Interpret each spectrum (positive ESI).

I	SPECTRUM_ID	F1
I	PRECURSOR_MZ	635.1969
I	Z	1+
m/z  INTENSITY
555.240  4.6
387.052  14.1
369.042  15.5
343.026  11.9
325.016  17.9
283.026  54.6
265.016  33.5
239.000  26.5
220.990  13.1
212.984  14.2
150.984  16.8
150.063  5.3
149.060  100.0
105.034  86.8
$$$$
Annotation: No annotation. It comes off at 5.8 min.

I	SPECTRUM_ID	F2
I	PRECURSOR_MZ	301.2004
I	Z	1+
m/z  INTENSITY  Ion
301.202  2.8  C16H29O5+ (precursor)
227.127  3.2
169.122  1.6
145.086  21.4  C7H13O3+
143.070  29.2  C7H11O3+
117.018  3.0
113.060  4.9  C6H9O2+
99.008  2.4
97.065  2.1
89.023  100.0  C3H5O3+
83.049  20.2  C5H7O+
71.013  12.7  C3H3O2+
57.070  7.3  C4H9+
55.055  25.2  C4H7+
$$$$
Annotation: The ion is C16H29O5+. Class: Fatty Acyls. It comes off at 5.6 min.
Candidates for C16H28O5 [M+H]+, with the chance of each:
  C=C(C)COC(CC(=O)OCCCC)C(=O)OCCCC (in silico) 7%
  C=CCCOC(CC(=O)OCCCC)C(=O)OCCCC (in silico) 3%
  not listed 90%

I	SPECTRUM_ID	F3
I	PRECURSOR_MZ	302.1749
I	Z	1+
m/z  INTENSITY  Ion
302.175  100.0  C18H24NO3+ (precursor)
261.109  5.5
256.170  14.7  C17H22NO+ loss of CH2O2
242.155  6.8  C16H20NO+ loss of C2H4O2
165.055  14.7  C9H9O3+
147.044  16.1  C9H7O2+
138.128  31.7  C9H16N+
123.044  27.2  C7H7O2+
107.086  5.3  C8H11+
99.081  6.3  C6H11O+
95.086  11.5  C7H11+
93.070  6.6  C7H9+
81.070  16.1  C6H9+
71.086  14.4  C5H11+
$$$$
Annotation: The ion is C18H24NO3+. It comes off at 5.3 min.

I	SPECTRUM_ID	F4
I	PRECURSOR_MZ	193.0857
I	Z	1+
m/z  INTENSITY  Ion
193.086  8.0  C11H13O3+ (precursor)
175.148  6.5
175.112  4.3
149.060  95.6  C9H9O2+ loss of C2H4O
149.024  24.7  C8H5O3+ loss of C3H8
147.117  6.2
135.044  4.9  C8H7O2+ loss of C3H6O
133.101  15.8
119.086  6.0  C9H11+ loss of C2H2O3
107.086  5.2  C8H11+ loss of C3H2O3
105.070  7.4  C8H9+ loss of C3H4O3
105.034  100.0  C7H5O+ loss of C4H8O2
95.049  6.8  C6H7O+ loss of C5H6O2
81.070  4.6  C6H9+
$$$$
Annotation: The ion is C11H13O3+. It comes off at 4.9 min.

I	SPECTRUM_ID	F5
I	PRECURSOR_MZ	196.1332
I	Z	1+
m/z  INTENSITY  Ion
196.133  92.2  C11H18NO2+ (precursor)
151.131  4.3
150.128  100.0  C10H16N+ loss of CH2O2
140.071  6.0  C7H10NO2+ loss of C4H8
135.117  3.3
131.974  8.2
121.101  2.7
113.964  13.2
108.081  6.0  C7H10N+ loss of C4H8O2
107.086  3.0
94.065  24.9  C6H8N+
82.065  26.2  C5H8N+
81.070  3.3
69.070  8.2  C5H9+
$$$$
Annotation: The ion is C11H18NO2+. It comes off at 4.9 min.

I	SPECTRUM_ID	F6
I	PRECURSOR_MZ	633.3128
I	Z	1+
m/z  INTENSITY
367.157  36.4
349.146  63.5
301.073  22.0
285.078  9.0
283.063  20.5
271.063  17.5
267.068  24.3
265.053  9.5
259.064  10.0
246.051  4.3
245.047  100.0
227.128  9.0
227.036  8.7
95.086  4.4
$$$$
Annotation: Unassigned. It comes off at 5.7 min.

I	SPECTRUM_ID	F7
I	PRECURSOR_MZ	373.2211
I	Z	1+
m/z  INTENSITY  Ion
245.138  23.6  C12H21O5+
189.112  29.4  C9H17O4+
175.097  31.5  C8H15O4+
129.091  23.6  C7H13O2+
125.096  53.8  C8H13O+
111.081  43.6  C7H11O+
107.086  21.4  C8H11+
97.101  53.4  C7H13+
93.070  18.9  C7H9+
83.086  100.0  C6H11+
79.054  15.5  C6H7+
69.070  21.4  C5H9+
67.055  17.8  C5H7+
55.055  43.2  C4H7+
$$$$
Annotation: Tentative composition C19H33O7+. It comes off at 5.3 min.

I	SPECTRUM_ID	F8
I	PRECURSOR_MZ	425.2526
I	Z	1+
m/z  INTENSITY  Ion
425.253  100.0  C23H37O7+ (precursor)
227.127  11.9  C12H19O4+
209.115  3.8
163.112  11.6  C11H15O+
135.117  7.2  C10H15+
125.096  8.6  C8H13O+
107.086  7.0  C8H11+
101.060  3.9  C5H9O2+
97.101  6.8  C7H13+
95.085  8.4  C7H11+
93.070  6.6  C7H9+
81.070  10.3  C6H9+
71.049  4.0  C4H7O+
55.055  4.2  C4H7+
$$$$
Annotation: C23H37O7+; most likely C23H36O7 as [M+H]+. No structure assigned. It comes off at 4.8 min.

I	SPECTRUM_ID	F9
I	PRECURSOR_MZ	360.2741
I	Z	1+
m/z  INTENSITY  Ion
342.262  4.3
149.060  3.2
125.096  2.3
109.101  1.1
107.085  2.2
106.050  100.0  C3H8NO3+
105.034  4.3  C7H5O+
95.086  3.4
93.070  1.3
88.039  14.5  C3H6NO2+
81.070  3.2
69.070  1.5
60.045  40.8  C2H6NO+
55.055  1.5
$$$$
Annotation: C19H38NO5+; most likely C19H37NO5 as [M+H]+. No structure assigned. Class: Carboxylic acids and derivatives. It comes off at 5.9 min.
Candidates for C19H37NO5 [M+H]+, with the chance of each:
  O=C(CCCCCCCCCCCCCCCO)NC(CO)C(=O)O (in silico) 10%
  3-hydroxyhexadecanoyl serine, CCCCCCCCCCCCCC(O)CC(=O)NC(CO)C(=O)O (in silico) 4%
  not listed 86%

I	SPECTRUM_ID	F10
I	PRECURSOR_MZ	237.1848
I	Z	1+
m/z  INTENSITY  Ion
237.185  22.7  C15H25O2+ (precursor)
155.107  20.5  C9H15O2+ loss of C6H10
151.112  100.0  C10H15O+ loss of C5H10O
145.101  22.7
133.101  35.8  C10H13+
127.112  67.6  C8H15O+
109.101  18.7  C8H13+
109.065  22.5  C7H9O+
107.086  20.1  C8H11+
105.070  13.6  C8H9+
99.080  18.4  C6H11O+
93.070  14.3  C7H9+
81.070  24.0  C6H9+
71.049  40.3  C4H7O+
$$$$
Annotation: The ion is C15H25O2+. It comes off at 4.9 min.

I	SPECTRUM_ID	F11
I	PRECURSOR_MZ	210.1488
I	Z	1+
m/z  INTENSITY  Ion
210.149  100.0  C12H20NO2+ (precursor)
165.147  4.1
164.144  67.3  C11H18N+ loss of CH2O2
151.112  2.5
149.060  2.8
140.071  15.0  C7H10NO2+ loss of C5H10
108.081  10.6  C7H10N+
107.086  1.9
95.085  2.0
94.065  20.8  C6H8N+
93.070  2.0
81.070  3.4  C6H9+
71.086  2.1
69.070  2.0
$$$$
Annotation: C12H20NO2+; most likely C12H19NO2 as [M+H]+. No structure assigned. It comes off at 5.5 min.

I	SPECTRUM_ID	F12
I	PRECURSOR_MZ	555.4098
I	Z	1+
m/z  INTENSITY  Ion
313.273  16.9
177.112  11.8  C8H17O4+
155.010  34.7
133.086  48.9  C6H13O3+
125.096  9.5  C8H13O+
109.101  11.3  C8H13+
95.085  13.5  C7H11+
89.060  100.0  C4H9O2+
87.044  18.3  C4H7O2+
85.101  38.1  C6H13+
83.086  13.3  C6H11+
81.070  11.2  C6H9+
71.086  33.9  C5H11+
57.070  32.6  C4H9+
$$$$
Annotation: C28H59O10+; most likely C28H58O10 as [M+H]+. No structure assigned. Class: Organooxygen compounds. It comes off at 6.1 min.
Candidates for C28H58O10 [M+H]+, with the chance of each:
  CCCCCCCCCCOCCOCCOCCOCCOCCOCCOCCOCCOCCO 52%
  CC(C)CCCCCCCOCCOCCOCCOCCOCCOCCOCCOCCOCCO 6%
  not listed 42%

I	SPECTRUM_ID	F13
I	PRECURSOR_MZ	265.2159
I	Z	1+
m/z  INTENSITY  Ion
265.216  78.0  C17H29O2+ (precursor)
238.217  18.0
154.122  12.4
149.133  14.2  C11H17+
135.117  18.0  C10H15+
123.117  55.0  C9H15+
121.101  17.4  C9H13+
109.101  39.3  C8H13+
107.086  17.6  C8H11+
95.086  63.0  C7H11+
93.070  18.0  C7H9+
81.070  100.0  C6H9+
69.070  12.6  C5H9+
67.055  93.5  C5H7+
$$$$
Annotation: The ion is C17H29O2+. It comes off at 5.3 min.

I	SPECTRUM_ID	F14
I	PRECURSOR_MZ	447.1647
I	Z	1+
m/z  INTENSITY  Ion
193.086  11.2  C11H13O3+
193.050  1.7
150.063  5.7
149.060  100.0  C9H9O2+
149.024  40.9  C8H5O3+
125.096  1.8
107.086  2.1
105.034  16.3  C7H5O+
95.049  1.7
89.060  16.4  C4H9O2+
$$$$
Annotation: Tentative composition C23H27O9+. Class: Benzene and substituted derivatives. It comes off at 4.9 min.

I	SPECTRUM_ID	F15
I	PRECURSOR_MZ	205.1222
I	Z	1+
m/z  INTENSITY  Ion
205.122  100.0  C13H17O2+ (precursor)
187.148  20.4
187.112  20.2  C13H15O+ loss of H2O
163.112  18.7  C11H15O+ loss of C2H2O
159.117  13.5  C12H15+ loss of CH2O2
147.081  16.0  C10H11O+ loss of C3H6O
147.044  22.8  C9H7O2+ loss of C4H10
145.101  31.4  C11H13+ loss of C2H4O2
123.080  19.8  C8H11O+ loss of C5H6O
121.101  16.1  C9H13+ loss of C4H4O2
113.964  26.3
107.086  15.5  C8H11+ loss of C5H6O2
105.070  14.6  C8H9+
95.086  12.5  C7H11+
$$$$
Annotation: The ion is C13H17O2+. It comes off at 4.8 min.

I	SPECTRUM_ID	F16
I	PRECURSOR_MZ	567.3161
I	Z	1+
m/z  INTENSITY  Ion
379.212  17.7  C21H31O6+
305.175  8.4  C18H25O4+
227.128  27.2  C12H19O4+
189.112  31.4  C9H17O4+
171.102  6.7  C9H15O3+
163.076  6.4  C10H11O2+
153.091  100.0  C9H13O2+
125.096  39.5  C8H13O+
107.086  10.7  C8H11+
97.101  31.1  C7H13+
83.086  9.2  C6H11+
79.054  8.3  C6H7+
67.055  8.6  C5H7+
55.055  9.1  C4H7+
$$$$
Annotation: Tentative composition C30H47O10+. Another ion of the same compound would help confirm this. It comes off at 5.6 min.

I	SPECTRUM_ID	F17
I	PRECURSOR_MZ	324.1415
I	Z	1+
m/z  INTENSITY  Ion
324.142  24.6  C14H23NNaO6+ (precursor)
283.061  5.9
278.212  7.8
277.141  62.9
155.032  100.0  C5H8NaO4+
145.065  8.1  C10H9O+
123.117  59.6  C9H15+
115.039  13.1  C5H7O3+
109.101  5.7  C8H13+
105.034  16.1  C7H5O+
95.085  11.7  C7H11+
81.070  25.6  C6H9+
71.086  6.2  C5H11+
67.055  5.8  C5H7+
$$$$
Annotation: C14H23NNaO6+; most likely C14H23NO6 as [M+Na]+. No structure assigned. Class: Fatty Acyls. It comes off at 5.6 min.

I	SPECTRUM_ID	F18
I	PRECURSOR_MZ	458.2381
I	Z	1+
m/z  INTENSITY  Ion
193.086  12.2  C11H13O3+
173.081  15.5  C8H13O4+
163.075  27.7  C10H11O2+
149.060  100.0  C9H9O2+
125.096  8.6  C8H13O+
121.101  9.1  C9H13+
117.091  10.9  C6H13O2+
115.039  9.4  C5H7O3+
107.086  9.7  C8H11+
105.033  18.6  C7H5O+
93.070  8.8  C7H9+
89.060  16.4  C4H9O2+
81.070  9.9  C6H9+
59.050  30.4  C3H7O+
$$$$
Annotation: C22H36NO9+; most likely C22H32O9 as [M+NH4]+. No structure assigned. Class: Benzene and substituted derivatives. It comes off at 5.1 min.

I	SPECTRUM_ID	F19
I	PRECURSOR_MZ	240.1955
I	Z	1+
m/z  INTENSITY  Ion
240.195  14.8  C14H26NO2+ (precursor)
223.169  22.3  C14H23O2+ loss of NH3
139.112  15.0  C9H15O+
121.101  38.5  C9H13+
109.101  29.1  C8H13+
107.086  32.9  C8H11+
99.081  22.2  C6H11O+
95.086  100.0  C7H11+
93.070  19.3  C7H9+
83.086  16.0  C6H11+
81.070  56.5  C6H9+
71.086  27.2  C5H11+
69.070  20.9  C5H9+
67.055  31.6  C5H7+
$$$$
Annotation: The ion is C14H26NO2+. It comes off at 4.8 min.

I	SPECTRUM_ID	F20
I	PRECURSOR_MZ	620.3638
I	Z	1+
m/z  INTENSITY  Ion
415.233  50.5  C21H35O8+
397.223  38.9  C21H33O7+
379.210  7.0
245.138  7.7  C12H21O5+
227.128  100.0  C12H19O4+
189.112  50.7  C9H17O4+
171.102  13.9  C9H15O3+
153.091  16.7  C9H13O2+
135.080  7.9  C9H11O+
125.096  56.5  C8H13O+
107.086  10.1  C8H11+
97.101  38.5  C7H13+
83.086  9.2  C6H11+
55.055  6.9  C4H7+
$$$$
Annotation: Tentative composition C30H54NO12+. It comes off at 5.6 min.

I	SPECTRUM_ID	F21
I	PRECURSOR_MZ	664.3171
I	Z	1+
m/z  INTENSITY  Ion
287.164  30.1  C18H23O3+
227.144  100.0  C16H19O+
209.133  24.3  C16H17+
185.133  38.9  C14H17+
169.101  70.9  C13H13+
143.086  26.3  C11H11+
141.070  21.2  C11H9+
131.086  17.9  C10H11+
129.070  19.4  C10H9+
117.070  17.4  C9H9+
95.049  93.9  C6H7O+
91.054  17.3  C7H7+
83.049  32.3  C5H7O+
79.054  21.5  C6H7+
$$$$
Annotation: C30H50NO15+; most likely C30H46O15 as [M+NH4]+. No structure assigned. It comes off at 5.0 min.

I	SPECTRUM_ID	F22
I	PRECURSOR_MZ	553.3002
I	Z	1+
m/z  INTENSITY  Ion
365.196  16.7  C20H29O6+
227.128  34.1  C12H19O4+
213.112  15.2  C11H17O4+
189.112  38.2  C9H17O4+
175.097  15.1  C8H15O4+
153.091  100.0  C9H13O2+
139.076  61.8  C8H11O2+
125.096  49.0  C8H13O+
111.081  16.1  C7H11O+
107.086  14.6  C8H11+
97.101  37.2  C7H13+
83.086  33.0  C6H11+
67.055  11.7  C5H7+
55.055  13.0  C4H7+
$$$$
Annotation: Tentative composition C29H45O10+. Another ion of the same compound would help confirm this. It comes off at 5.4 min.

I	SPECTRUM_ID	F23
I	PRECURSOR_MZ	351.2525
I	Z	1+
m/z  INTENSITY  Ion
351.253  21.5  C21H35O4+ (precursor)
277.216  28.6  C18H29O2+ loss of C3H6O2
179.143  100.0  C12H19O+
151.112  23.3  C10H15O+
135.117  32.9  C10H15+
121.101  30.9  C9H13+
107.086  23.9  C8H11+
99.080  39.6  C6H11O+
95.086  32.4  C7H11+
93.070  41.8  C7H9+
81.070  35.7  C6H9+
79.054  23.2  C6H7+
71.086  59.4  C5H11+
67.055  22.4  C5H7+
$$$$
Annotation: The ion is C21H35O4+. It comes off at 6.0 min.

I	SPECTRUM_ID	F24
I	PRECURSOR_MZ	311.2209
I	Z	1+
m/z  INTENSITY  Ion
311.219  100.0  C18H31O4+ (precursor)
293.211  70.7  C18H29O3+ loss of H2O
275.200  53.7  C18H27O2+ loss of 2 H2O
163.111  28.8  C11H15O+
125.096  52.0  C8H13O+
121.101  36.4  C9H13+
109.101  31.3  C8H13+
107.086  46.5  C8H11+
99.080  31.3  C6H11O+
95.085  56.8  C7H11+
93.070  43.3  C7H9+
81.070  46.9  C6H9+
71.086  29.8  C5H11+
67.055  35.0  C5H7+
$$$$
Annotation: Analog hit: 8-hydroxy-8-(3-octyloxiran-2-yl)octanoic acid | CCCCCCCCC1OC1C(O)CCCCCCC(=O)O | [M+H-H2O]+ | delta +13.9793 | +O -H2. Ion formula C18H31O4+. The scaffold is a hypothesis. It comes off at 5.0 min.

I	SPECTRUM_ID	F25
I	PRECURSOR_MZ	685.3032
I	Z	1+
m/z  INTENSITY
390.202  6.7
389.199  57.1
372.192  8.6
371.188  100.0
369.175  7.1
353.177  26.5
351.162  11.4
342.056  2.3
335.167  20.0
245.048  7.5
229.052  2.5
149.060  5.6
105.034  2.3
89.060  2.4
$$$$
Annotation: No confident match or formula. It comes off at 5.9 min.

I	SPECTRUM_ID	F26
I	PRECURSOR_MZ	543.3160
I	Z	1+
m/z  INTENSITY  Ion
355.212  18.2  C19H31O6+
227.128  28.3  C12H19O4+
213.112  19.4  C11H17O4+
189.112  76.5  C9H17O4+
175.097  50.6  C8H15O4+
129.091  19.9  C7H13O2+
125.096  99.6  C8H13O+
111.081  43.2  C7H11O+
107.086  25.3  C8H11+
97.101  83.7  C7H13+
89.060  17.6  C4H9O2+
83.086  100.0  C6H11+
69.070  18.4  C5H9+
55.055  35.2  C4H7+
$$$$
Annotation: The ion is C28H47O10+. Another ion of the same compound would help confirm this. It comes off at 5.3 min.

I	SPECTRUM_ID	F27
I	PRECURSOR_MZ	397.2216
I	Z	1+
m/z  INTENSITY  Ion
397.222  81.1  C21H33O7+ (precursor)
245.138  22.4  C12H21O5+
227.128  40.2  C12H19O4+
189.112  78.5  C9H17O4+
171.102  19.5  C9H15O3+
153.091  13.8  C9H13O2+
125.096  100.0  C8H13O+
107.086  22.5  C8H11+
97.101  77.1  C7H13+
83.086  21.1  C6H11+
81.070  12.1  C6H9+
79.054  15.5  C6H7+
67.055  22.1  C5H7+
55.055  19.7  C4H7+
$$$$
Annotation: Tentative composition C21H33O7+. Another ion of the same compound would help confirm this. It comes off at 5.6 min.

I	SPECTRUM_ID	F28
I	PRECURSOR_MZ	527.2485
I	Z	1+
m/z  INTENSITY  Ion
227.144  100.0  C16H19O+
185.133  31.3  C14H17+
181.101  20.2  C14H13+
169.101  73.7  C13H13+
157.101  22.2  C12H13+
143.086  76.0  C11H11+
141.070  27.6  C11H9+
131.086  20.4  C10H11+
129.070  38.2  C10H9+
117.070  35.1  C9H9+
105.070  28.5  C8H9+
95.049  94.2  C6H7O+
91.054  33.9  C7H7+
79.054  29.5  C6H7+
$$$$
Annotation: The ion is C26H39O11+. It comes off at 5.0 min.

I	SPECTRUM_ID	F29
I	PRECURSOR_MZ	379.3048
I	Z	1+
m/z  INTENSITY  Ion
239.149  9.4  C10H23O6+
195.123  2.1
177.112  6.3  C8H17O4+
151.097  3.9
141.164  2.3
133.086  49.4  C6H13O3+
107.070  3.1
99.117  3.4
89.060  100.0  C4H9O2+
85.101  46.6  C6H13+
83.086  10.1  C6H11+
73.065  3.1
71.086  43.2  C5H11+
57.070  36.0  C4H9+
$$$$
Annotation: The ion is C20H43O6+. Class: Organooxygen compounds. It comes off at 6.1 min.

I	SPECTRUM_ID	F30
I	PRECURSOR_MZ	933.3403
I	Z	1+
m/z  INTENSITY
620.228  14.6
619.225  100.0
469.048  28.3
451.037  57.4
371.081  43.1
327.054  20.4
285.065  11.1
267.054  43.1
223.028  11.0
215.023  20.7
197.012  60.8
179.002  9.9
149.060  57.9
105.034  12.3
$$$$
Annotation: No annotation. It comes off at 5.8 min.

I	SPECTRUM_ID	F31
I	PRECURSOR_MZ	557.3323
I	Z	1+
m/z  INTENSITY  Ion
557.333  9.8  C29H49O10+ (precursor)
369.228  17.6  C20H33O6+
227.128  35.9  C12H19O4+
189.112  78.0  C9H17O4+
171.102  14.1  C9H15O3+
153.091  21.1  C9H13O2+
143.107  11.4  C8H15O2+
125.096  100.0  C8H13O+
107.086  22.0  C8H11+
97.101  77.3  C7H13+
83.086  23.1  C6H11+
81.070  10.4  C6H9+
67.055  12.3  C5H7+
55.055  21.5  C4H7+
$$$$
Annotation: The ion is C29H49O10+. It comes off at 5.5 min.

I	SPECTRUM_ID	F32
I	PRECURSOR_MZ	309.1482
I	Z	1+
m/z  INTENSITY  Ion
309.148  100.0  C20H21O3+ (precursor)
291.195  43.7
277.122  28.8  C19H17O2+ loss of CH4O
267.102  32.7  C17H15O3+ loss of C3H6
235.076  61.4  C16H11O2+ loss of C4H10O
229.086  29.1  C14H13O3+ loss of C6H8
185.096  28.5  C13H13O+
162.068  96.1  C10H10O2+•
161.060  57.8  C10H9O2+
147.044  31.0  C9H7O2+
137.060  98.5  C8H9O2+
133.065  84.3  C9H9O+
107.049  79.3  C7H7O+
105.070  35.8  C8H9+
$$$$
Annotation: The ion is C20H21O3+. It comes off at 5.1 min.

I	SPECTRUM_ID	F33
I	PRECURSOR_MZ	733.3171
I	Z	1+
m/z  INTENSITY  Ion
733.316  13.2  C29H54N2O17P+ (precursor)
239.083  30.2  C12H16O3P+
157.101  100.0  C12H13+
133.086  16.9  C6H13O3+
129.070  15.5  C10H9+
117.091  9.9  C6H13O2+
95.049  11.0  C6H7O+
93.070  13.5  C7H9+
91.054  13.1  C7H7+
89.060  31.8  C4H9O2+
83.049  6.6  C5H7O+
81.034  12.1  C5H5O+
79.054  14.5  C6H7+
59.050  32.0  C3H7O+
$$$$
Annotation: Level 4: C29H54N2O17P+. It comes off at 6.0 min.

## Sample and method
Mass spectrometer: Q Exactive
Run type: blank
Method: C18 RP-UHPLC Q Exactive positive
Data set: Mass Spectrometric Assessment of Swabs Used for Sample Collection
